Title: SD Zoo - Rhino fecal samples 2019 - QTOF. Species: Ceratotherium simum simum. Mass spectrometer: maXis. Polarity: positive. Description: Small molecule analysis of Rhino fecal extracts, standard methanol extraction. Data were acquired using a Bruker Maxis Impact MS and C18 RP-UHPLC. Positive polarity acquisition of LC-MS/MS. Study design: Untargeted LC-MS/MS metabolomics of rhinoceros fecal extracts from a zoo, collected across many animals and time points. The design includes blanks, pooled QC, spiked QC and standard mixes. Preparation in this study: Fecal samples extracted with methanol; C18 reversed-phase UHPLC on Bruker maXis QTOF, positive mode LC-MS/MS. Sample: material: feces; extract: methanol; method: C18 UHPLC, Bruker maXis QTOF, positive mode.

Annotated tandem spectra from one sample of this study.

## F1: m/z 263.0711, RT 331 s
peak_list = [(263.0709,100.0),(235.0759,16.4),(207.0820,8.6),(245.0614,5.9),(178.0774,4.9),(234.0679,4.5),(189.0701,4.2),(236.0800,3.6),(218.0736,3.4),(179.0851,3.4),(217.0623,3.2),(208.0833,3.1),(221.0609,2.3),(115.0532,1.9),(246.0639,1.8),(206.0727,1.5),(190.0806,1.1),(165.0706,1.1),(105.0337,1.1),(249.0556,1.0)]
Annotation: Composition C17H11O3+; not identified further. (p = 1.00).
Peak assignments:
m/z 105.0337 C7H5O+
m/z 115.0532 C9H7+
m/z 165.0706 C13H9+
m/z 178.0774 C14H10+•
m/z 179.0851 C14H11+
m/z 189.0701 C15H9+
m/z 207.0820 C15H11O+
m/z 218.0736 C16H10O+•
m/z 221.0609 C15H9O2+
m/z 234.0679 C16H10O2+•
m/z 235.0759 C16H11O2+
m/z 245.0614 C17H9O2+
m/z 249.0556 C16H9O3+
m/z 263.0709 C17H11O3+ precursor

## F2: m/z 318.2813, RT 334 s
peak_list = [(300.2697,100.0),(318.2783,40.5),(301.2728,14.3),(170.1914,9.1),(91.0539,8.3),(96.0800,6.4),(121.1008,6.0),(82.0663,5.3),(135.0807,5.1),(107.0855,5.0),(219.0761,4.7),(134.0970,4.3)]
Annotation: [M+H]+ of C21H35NO. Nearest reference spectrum Preussin, CCCCCCCCCC1CC(O)C(Cc2ccccc2)N1C; the fit is partial, so an isomer is as likely.
Peak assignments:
m/z 82.0663 C5H8N+
m/z 91.0539 C7H7+
m/z 96.0800 C6H10N+
m/z 134.0970 C9H12N+
m/z 170.1914 C11H24N+
m/z 300.2697 C21H34N+
m/z 318.2783 C21H36NO+ precursor

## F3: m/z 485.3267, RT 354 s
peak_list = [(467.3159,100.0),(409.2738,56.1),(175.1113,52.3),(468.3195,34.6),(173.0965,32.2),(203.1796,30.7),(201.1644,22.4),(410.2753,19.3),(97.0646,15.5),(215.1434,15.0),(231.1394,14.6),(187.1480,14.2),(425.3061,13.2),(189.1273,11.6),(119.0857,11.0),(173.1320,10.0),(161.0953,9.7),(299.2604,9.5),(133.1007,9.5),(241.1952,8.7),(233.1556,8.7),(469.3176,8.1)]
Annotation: Composition C30H45O5+; not identified further. (p = 1.00).
Peak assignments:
m/z 97.0646 C6H9O+
m/z 119.0857 C9H11+
m/z 133.1007 C10H13+
m/z 161.0953 C11H13O+
m/z 173.0965 C12H13O+
m/z 173.1320 C13H17+
m/z 175.1113 C12H15O+
m/z 187.1480 C14H19+
m/z 189.1273 C13H17O+
m/z 201.1644 C15H21+
m/z 203.1796 C15H23+
m/z 215.1434 C15H19O+
m/z 231.1394 C15H19O2+
m/z 241.1952 C18H25+
m/z 299.2604 C18H35O3+
m/z 409.2738 C27H37O3+
m/z 425.3061 C28H41O3+
m/z 467.3159 C30H43O4+

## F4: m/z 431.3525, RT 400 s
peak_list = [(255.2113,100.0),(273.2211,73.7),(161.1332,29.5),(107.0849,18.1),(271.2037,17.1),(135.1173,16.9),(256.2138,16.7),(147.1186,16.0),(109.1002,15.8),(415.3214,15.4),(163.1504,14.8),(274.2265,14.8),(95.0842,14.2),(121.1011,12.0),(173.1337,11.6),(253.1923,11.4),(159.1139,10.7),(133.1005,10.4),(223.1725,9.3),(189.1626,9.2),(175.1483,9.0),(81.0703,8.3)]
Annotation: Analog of Tigogenin (CC1CCC2(OC1)OC1CC3C4CCC5CC(O)CCC5(C)C4CCC3(C)C1C2C); mass difference +14.0157, +CH2. That gives C28H46O3 ([M+H]+). The formula is firmer than the structure.
Peak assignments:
m/z 81.0703 C6H9+
m/z 107.0849 C8H11+
m/z 109.1002 C8H13+
m/z 121.1011 C9H13+
m/z 133.1005 C10H13+
m/z 135.1173 C10H15+
m/z 161.1332 C12H17+
m/z 173.1337 C13H17+
m/z 175.1483 C13H19+
m/z 255.2113 C19H27+
m/z 273.2211 C19H29O+

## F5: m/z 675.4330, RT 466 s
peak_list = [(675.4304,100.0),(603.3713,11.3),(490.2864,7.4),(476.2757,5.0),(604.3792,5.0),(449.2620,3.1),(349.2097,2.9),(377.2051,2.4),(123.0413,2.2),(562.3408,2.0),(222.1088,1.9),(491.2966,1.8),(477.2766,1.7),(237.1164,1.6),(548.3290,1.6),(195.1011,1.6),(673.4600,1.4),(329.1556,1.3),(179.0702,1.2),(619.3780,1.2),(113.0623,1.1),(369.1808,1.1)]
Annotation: Likely formula C34H60N4O8 ([M+Na]+, ion C34H60N4NaO8+). (p = 0.93).
Chance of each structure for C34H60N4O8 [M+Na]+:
CC(C)CC1NC(=O)C(C(C)C)NC(=O)C(C(C)C)OC(=O)C(CC(C)C)N(C)C(=O)C(C(C)C)NC(=O)C(CC(C)C)OC1=O (0.06)
Sporidesmolide II, CCC(C)C1N=C(O)C(C(C)C)OC(=O)C(CC(C)C)N(C)C(=O)C(C(C)C)N=C(O)C(C(C)C)OC(=O)C(CC(C)C)N=C1O (0.05)
CC(C)CC1C(=O)OC(C(C)C)C(=O)NC(C(C)C)C(=O)N(C)C(CC(C)C)C(=O)OC(C(C)C)C(=O)NC(C(C)C)C(=O)N1C (in silico) (0.04)
CCC(C)C1C(=O)OC(C(C)C)C(=O)NC(C(C)C)C(=O)N(C)C(CC(C)C)C(=O)OC(C(C)C)C(=O)NC(C(C)C)C(=O)N1C (in silico) (0.03)
other (0.82)
Peak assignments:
m/z 123.0413 C5H8NaO2+
m/z 179.0702 C10H11O3+
m/z 195.1011 C11H15O3+
m/z 237.1164 C16H15NO+•
m/z 490.2864 C24H41N3NaO6+
m/z 491.2966 C26H44NaO7+
m/z 548.3290 C27H47N3NaO7+
m/z 562.3408 C31H48NO8+
m/z 604.3792 C32H55NNaO8+
m/z 619.3780 C31H54N3NaO8+•
m/z 675.4304 C34H60N4NaO8+ precursor
